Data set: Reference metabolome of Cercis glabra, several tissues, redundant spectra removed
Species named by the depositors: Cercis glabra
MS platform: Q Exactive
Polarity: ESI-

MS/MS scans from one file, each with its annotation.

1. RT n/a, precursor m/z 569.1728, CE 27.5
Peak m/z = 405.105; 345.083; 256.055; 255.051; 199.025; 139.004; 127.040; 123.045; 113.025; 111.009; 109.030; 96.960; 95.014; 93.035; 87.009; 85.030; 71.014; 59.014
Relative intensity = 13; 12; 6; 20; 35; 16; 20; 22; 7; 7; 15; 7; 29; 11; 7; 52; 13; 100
label = C16H21O12-; C14H17O10-; -; C11H11O7-; C8H7O6-; -; C6H7O3-; C7H7O2-; C5H5O3-; C5H3O3-; C6H5O2-; -; C5H3O2-; C6H5O-; C3H3O3-; C4H5O2-; C3H3O2-; C2H3O2-
-> Likely formula C22H34O17 ([M-H]-, ion C22H33O17-).

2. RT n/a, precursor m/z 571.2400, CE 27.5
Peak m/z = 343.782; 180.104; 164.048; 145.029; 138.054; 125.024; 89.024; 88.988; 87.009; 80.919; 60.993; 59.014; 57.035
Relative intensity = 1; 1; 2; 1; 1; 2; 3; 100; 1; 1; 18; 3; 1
label = -; -; -; -; -; -; -; C2HO4-; -; -; CHO3-; -; -
-> Tentative composition C27H39O13-.

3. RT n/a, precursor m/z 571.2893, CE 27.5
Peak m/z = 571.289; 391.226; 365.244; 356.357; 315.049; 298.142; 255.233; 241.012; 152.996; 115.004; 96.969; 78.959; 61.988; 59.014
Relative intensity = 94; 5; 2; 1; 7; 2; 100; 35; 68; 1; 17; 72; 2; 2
label = C25H48O12P- (precursor); C19H36O6P-; -; -; C9H16O10P-; -; C16H31O2-; C6H10O8P-; C3H6O5P-; -; H2O4P-; O3P-; -; -
-> Lipid: LPI 16:0 (C25H49O12P, [M-H]-). The spectrum gives chain length, not branching or attachment site.

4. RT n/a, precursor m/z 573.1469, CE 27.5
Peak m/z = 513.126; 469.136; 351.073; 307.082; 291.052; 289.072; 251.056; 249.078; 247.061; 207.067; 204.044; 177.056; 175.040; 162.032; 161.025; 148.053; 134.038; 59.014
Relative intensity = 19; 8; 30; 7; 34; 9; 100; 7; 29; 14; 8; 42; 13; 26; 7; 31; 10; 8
label = C22H25O14- (C2H4O2 lost); C21H25O12-; C16H15O9-; C15H15O7-; C14H11O7-; C15H13O6-; C12H11O6-; C13H13O5-; C13H11O5-; C11H11O4-; -; C10H9O3-; C10H7O3-; C9H6O3-•; C9H5O3-; C9H8O2-•; C8H6O2-•; C2H3O2-
-> The ion is C24H29O16-.

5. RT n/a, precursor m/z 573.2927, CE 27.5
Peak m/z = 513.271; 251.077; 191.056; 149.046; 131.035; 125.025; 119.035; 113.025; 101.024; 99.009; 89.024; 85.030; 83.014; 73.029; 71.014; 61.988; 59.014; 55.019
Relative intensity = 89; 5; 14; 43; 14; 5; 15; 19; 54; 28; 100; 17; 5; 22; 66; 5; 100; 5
label = C26H41O10- (C2H4O2 lost); C9H15O8-; C7H11O6-; C5H9O5-; C5H7O4-; C6H5O3-; C4H7O4-; C5H5O3-; C4H5O3-; C4H3O3-; C3H5O3-; C4H5O2-; C4H3O2-; C3H5O2-; C3H3O2-; -; C2H3O2-; C3H3O-
-> The ion is C28H45O12-. Class: Prenol lipids.

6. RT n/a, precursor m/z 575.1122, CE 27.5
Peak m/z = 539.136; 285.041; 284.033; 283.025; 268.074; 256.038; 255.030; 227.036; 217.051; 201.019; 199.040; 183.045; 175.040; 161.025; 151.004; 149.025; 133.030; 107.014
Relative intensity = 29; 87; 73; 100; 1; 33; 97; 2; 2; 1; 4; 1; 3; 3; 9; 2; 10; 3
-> Not annotated.

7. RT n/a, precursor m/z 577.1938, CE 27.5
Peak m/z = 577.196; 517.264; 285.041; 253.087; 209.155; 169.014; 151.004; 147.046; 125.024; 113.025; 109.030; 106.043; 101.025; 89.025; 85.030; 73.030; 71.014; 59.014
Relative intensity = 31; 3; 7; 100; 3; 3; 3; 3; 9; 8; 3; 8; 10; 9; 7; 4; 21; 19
label = C28H33O13- (precursor); -; C15H9O6-; C16H13O3-; -; -; -; -; C6H5O3-; C5H5O3-; -; -; C4H5O3-; C3H5O3-; C4H5O2-; -; C3H3O2-; C2H3O2-
-> Likely formula C28H34O13 ([M-H]-, ion C28H33O13-).

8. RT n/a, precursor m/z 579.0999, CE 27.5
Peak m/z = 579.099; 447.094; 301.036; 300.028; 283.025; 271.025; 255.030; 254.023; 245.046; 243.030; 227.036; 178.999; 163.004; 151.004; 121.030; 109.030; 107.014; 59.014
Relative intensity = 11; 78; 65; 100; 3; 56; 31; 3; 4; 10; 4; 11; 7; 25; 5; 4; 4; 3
label = C25H23O16- (precursor); C21H19O11-; C15H9O7-; C15H8O7-•; -; -; -; -; -; C13H7O5-; C13H7O4-; -; -; -; C7H5O2-; C6H5O2-; -; -
-> Likely formula C25H24O16 ([M-H]-, ion C25H23O16-). Class: Flavonoids.

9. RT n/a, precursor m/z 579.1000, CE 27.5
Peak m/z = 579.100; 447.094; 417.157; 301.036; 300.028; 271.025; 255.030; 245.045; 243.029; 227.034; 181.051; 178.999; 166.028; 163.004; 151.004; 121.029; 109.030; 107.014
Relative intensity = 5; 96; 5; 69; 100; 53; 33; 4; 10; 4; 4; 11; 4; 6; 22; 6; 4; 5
label = C25H23O16- (precursor); C21H19O11-; -; C15H9O7-; C15H8O7-•; -; -; C13H9O5-; C13H7O5-; C13H7O4-; C9H9O4-; -; -; -; -; C7H5O2-; -; -
-> Likely formula C25H24O16 ([M-H]-, ion C25H23O16-). Class: Flavonoids.

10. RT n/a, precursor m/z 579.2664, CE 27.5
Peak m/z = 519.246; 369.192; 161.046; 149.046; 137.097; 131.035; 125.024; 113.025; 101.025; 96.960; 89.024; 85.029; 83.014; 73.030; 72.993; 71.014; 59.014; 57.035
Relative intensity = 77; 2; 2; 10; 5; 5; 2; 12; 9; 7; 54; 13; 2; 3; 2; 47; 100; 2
label = C24H39O12- (C2H4O2 lost); -; -; C5H9O5-; C9H13O-; C5H7O4-; -; C5H5O3-; C4H5O3-; -; C3H5O3-; C4H5O2-; -; -; -; C3H3O2-; C2H3O2-; -
-> The ion is C26H43O14-.

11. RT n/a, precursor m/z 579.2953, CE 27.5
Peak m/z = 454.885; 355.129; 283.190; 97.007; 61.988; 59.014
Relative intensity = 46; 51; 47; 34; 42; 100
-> Unassigned.

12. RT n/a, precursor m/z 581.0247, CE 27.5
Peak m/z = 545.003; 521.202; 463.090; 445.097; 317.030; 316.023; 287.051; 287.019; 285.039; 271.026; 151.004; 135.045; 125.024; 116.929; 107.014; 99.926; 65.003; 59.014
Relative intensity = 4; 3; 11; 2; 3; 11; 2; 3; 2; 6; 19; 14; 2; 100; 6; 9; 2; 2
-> No confident match or formula.

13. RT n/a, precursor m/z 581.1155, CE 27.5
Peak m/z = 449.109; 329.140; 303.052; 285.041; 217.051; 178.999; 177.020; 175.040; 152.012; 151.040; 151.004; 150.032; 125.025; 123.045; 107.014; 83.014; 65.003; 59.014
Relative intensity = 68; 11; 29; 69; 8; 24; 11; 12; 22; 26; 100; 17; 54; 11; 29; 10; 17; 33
label = C21H21O11-; C19H21O5-; C15H11O7-; C15H9O6-; C12H9O4-; -; C9H5O4-; C10H7O3-; C7H4O4-•; C8H7O3-; -; C8H6O3-•; C6H5O3-; C7H7O2-; -; C4H3O2-; C4HO-; C2H3O2-
-> Likely formula C24H24O14 ([M+HCOO]-, ion C25H25O16-). Class: Flavonoids.

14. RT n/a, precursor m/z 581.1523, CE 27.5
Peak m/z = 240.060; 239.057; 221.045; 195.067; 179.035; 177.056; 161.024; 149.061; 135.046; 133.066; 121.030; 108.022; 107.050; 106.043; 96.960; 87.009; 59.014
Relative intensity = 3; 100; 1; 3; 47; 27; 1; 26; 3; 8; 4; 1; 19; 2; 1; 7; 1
label = -; C11H11O6-; -; -; C9H7O4-; C10H9O3-; -; C9H9O2-; -; C9H9O-; -; -; C7H7O-; -; -; C3H3O3-; -
-> The ion is C26H29O15-.

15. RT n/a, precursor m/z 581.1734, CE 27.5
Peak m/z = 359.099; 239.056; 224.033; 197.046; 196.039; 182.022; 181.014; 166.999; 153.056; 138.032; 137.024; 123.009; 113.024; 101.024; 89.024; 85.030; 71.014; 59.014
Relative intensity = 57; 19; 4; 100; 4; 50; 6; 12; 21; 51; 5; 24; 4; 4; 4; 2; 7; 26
label = C15H19O10-; C11H11O6-; -; C9H9O5-; -; C8H6O5-•; C8H5O5-; -; C8H9O3-; C7H6O3-•; C7H5O3-; -; -; C4H5O3-; C3H5O3-; -; C3H3O2-; C2H3O2-
-> Likely formula C21H30O15 ([M+CH3COO]-, ion C23H33O17-). Class: Tannins.
Possible structures for C21H30O15 [M+CH3COO]- (probability): COc1cc(C(=O)OCC2OC(OC3(CO)OC(CO)C(O)C3O)C(O)C(O)C2O)cc(OC)c1O (6%) | COc1cc(C(=O)OCC2OC(O)C(O)C(O)C2O)cc(OC)c1OC1OC(CO)C(O)C(O)C1O (in silico) (4%) | not listed (90%)

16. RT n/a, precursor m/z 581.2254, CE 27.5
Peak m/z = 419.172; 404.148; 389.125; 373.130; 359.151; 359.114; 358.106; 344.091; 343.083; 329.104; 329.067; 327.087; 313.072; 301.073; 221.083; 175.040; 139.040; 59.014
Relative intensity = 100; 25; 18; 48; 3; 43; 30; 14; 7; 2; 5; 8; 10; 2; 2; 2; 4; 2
label = C22H27O8-; C21H24O8-•; C20H21O8-; C20H21O7-; -; C19H19O7-; C19H18O7-•; C18H16O7-•; C18H15O7-; -; C17H13O7-; C18H15O6-; C17H13O6-; -; -; -; -; -
-> Likely formula C28H38O13 ([M-H]-, ion C28H37O13-). Class: Lignan glycosides.
Possible structures for C28H38O13 [M-H]- (probability): COc1cc(C2c3cc(OC)c(OC4OC(CO)C(O)C(O)C4O)c(OC)c3CC(CO)C2CO)cc(OC)c1O (10%) | COc1cc(C2c3c(cc(OC)c(OC4OC(CO)C(O)C(O)C4O)c3OC)CC(CO)C2CO)cc(OC)c1O (4%) | not listed (86%)

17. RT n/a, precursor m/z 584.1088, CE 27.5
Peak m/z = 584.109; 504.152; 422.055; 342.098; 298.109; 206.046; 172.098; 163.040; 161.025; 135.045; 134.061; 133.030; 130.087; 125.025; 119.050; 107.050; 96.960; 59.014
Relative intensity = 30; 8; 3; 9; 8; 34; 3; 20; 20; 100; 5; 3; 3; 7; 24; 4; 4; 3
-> Not annotated.

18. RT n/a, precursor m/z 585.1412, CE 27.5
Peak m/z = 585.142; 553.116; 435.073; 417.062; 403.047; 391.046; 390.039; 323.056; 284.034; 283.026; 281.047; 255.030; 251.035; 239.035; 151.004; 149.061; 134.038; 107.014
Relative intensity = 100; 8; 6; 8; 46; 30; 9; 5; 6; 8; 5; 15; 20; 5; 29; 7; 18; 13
label = C32H25O11- (precursor); C31H21O10- (CH4O lost); C23H15O9-; C23H13O8-; -; C21H11O8-; -; C18H11O6-; C15H8O6-•; -; C16H9O5-; -; -; -; -; C9H9O2-; C8H6O2-•; -
-> Likely formula C32H26O11 ([M-H]-, ion C32H25O11-).

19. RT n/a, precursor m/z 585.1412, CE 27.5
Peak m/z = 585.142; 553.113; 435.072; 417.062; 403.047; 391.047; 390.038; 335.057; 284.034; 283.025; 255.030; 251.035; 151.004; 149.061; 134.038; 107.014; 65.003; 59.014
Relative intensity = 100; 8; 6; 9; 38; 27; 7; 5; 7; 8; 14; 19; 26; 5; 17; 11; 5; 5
label = C32H25O11- (precursor); C31H21O10- (CH4O lost); C23H15O9-; C23H13O8-; -; C21H11O8-; -; C19H11O6-; -; -; -; -; -; C9H9O2-; C8H6O2-•; -; C4HO-; C2H3O2-
-> Likely formula C32H26O11 ([M-H]-, ion C32H25O11-).

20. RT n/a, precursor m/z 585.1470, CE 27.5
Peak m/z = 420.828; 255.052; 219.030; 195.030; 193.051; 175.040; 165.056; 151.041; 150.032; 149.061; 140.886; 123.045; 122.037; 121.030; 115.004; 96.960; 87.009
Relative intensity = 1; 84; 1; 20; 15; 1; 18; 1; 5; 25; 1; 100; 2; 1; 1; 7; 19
label = -; C11H11O7-; -; C9H7O5-; C10H9O4-; -; C9H9O3-; -; -; C9H9O2-; -; C7H7O2-; -; -; -; -; C3H3O3-
-> Tentative composition C25H29O16-.

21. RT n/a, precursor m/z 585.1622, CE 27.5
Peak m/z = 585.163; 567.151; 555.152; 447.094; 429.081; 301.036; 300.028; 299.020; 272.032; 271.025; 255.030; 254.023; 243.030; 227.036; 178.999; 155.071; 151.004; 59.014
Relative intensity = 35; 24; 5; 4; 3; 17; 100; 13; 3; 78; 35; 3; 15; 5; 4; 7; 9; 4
label = C29H29O13- (precursor); C29H27O12- (H2O lost); C28H27O12- (CH2O lost); C21H19O11-; -; C15H9O7-; C15H8O7-•; -; -; -; -; -; C13H7O5-; C13H7O4-; -; C8H11O3-; -; -
-> Likely formula C29H30O13 ([M-H]-, ion C29H29O13-). Class: Flavonoids.

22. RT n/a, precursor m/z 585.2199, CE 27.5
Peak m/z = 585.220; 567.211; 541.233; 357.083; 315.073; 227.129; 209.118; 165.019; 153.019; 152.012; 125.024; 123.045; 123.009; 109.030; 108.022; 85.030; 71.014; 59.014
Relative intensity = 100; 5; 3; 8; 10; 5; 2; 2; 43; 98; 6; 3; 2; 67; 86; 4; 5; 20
label = C27H37O14- (precursor); C27H35O13- (H2O lost); -; C15H17O10-; C13H15O9-; C12H19O4-; -; -; C7H5O4-; C7H4O4-•; C6H5O3-; -; -; C6H5O2-; C6H4O2-•; C4H5O2-; C3H3O2-; C2H3O2-
-> Likely formula C27H38O14 ([M-H]-, ion C27H37O14-).

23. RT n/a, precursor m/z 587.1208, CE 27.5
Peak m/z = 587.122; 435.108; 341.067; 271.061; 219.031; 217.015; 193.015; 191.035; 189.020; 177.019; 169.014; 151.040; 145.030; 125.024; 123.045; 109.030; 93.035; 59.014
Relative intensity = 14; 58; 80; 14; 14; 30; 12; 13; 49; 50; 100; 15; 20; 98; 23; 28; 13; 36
label = C31H23O12- (precursor); C24H19O8-; C18H13O7-; C15H11O5-; C11H7O5-; -; C9H5O5-; C10H7O4-; -; C9H5O4-; C7H5O5-; C8H7O3-; C9H5O2-; C6H5O3-; C7H7O2-; C6H5O2-; C6H5O-; C2H3O2-
-> Likely formula C31H24O12 ([M-H]-, ion C31H23O12-).

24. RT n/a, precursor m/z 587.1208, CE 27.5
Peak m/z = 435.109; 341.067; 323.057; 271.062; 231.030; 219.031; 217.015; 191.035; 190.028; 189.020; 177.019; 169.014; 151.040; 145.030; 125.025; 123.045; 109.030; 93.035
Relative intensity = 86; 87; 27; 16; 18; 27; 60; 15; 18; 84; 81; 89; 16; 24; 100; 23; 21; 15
label = C24H19O8-; C18H13O7-; C18H11O6-; C15H11O5-; C12H7O5-; C11H7O5-; -; C10H7O4-; C10H6O4-•; -; C9H5O4-; C7H5O5-; C8H7O3-; C9H5O2-; C6H5O3-; C7H7O2-; C6H5O2-; C6H5O-
-> Likely formula C31H24O12 ([M-H]-, ion C31H23O12-).

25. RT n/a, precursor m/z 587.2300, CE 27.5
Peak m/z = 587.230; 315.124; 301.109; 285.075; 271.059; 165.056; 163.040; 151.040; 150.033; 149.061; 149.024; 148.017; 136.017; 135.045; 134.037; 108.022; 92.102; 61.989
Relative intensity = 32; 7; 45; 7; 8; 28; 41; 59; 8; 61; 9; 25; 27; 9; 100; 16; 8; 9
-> Unassigned.

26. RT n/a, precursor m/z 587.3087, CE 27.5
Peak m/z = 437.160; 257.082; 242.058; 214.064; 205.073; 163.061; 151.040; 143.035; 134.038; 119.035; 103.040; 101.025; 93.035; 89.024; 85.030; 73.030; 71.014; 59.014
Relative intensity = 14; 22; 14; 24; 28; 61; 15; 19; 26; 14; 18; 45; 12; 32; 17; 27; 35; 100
label = -; C15H13O4-; C14H10O4-•; C13H10O3-•; C8H13O6-; C6H11O5-; C8H7O3-; C6H7O4-; C8H6O2-•; C4H7O4-; C4H7O3-; C4H5O3-; C6H5O-; C3H5O3-; C4H5O2-; C3H5O2-; C3H3O2-; C2H3O2-
-> The ion is C29H47O12-.

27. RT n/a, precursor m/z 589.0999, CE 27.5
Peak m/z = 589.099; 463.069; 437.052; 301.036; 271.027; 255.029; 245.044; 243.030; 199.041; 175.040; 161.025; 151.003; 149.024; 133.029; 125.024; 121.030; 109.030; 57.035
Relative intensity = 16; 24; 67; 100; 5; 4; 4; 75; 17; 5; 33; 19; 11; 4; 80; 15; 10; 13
label = C30H21O13- (precursor); C24H15O10-; C22H13O10-; C15H9O7-; -; -; -; C13H7O5-; C12H7O3-; C10H7O3-; C9H5O3-; -; C8H5O3-; C8H5O2-; C6H5O3-; C7H5O2-; C6H5O2-; C3H5O-
-> Likely formula C30H22O13 ([M-H]-, ion C30H21O13-).

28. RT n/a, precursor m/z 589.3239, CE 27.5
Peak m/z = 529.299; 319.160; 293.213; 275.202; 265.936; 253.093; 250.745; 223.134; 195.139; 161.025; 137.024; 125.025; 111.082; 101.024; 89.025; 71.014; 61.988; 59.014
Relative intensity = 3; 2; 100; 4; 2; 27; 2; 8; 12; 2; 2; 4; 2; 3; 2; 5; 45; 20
label = -; -; C18H29O3-; C18H27O2-; -; C9H17O8-; -; C13H19O3-; C12H19O2-; -; -; -; -; -; -; C3H3O2-; -; C2H3O2-
-> The ion is C29H49O12-.

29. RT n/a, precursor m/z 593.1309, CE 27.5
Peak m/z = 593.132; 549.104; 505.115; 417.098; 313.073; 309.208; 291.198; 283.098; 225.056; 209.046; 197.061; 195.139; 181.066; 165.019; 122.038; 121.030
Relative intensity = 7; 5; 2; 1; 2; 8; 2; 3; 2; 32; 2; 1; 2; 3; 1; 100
label = C30H25O13- (precursor); C28H21O12- (C2H4O lost); -; -; -; -; -; -; -; C10H9O5-; -; -; -; -; -; C7H5O2-
-> Likely formula C30H26O13 ([M-H]-, ion C30H25O13-).
Possible structures for C30H26O13 [M-H]- (probability): O=C(O)c1ccc(C(=O)OCCOC(=O)c2ccc(C(=O)OCCOC(=O)c3ccc(C(=O)OCCO)cc3)cc2)cc1 (29%) | not listed (71%)
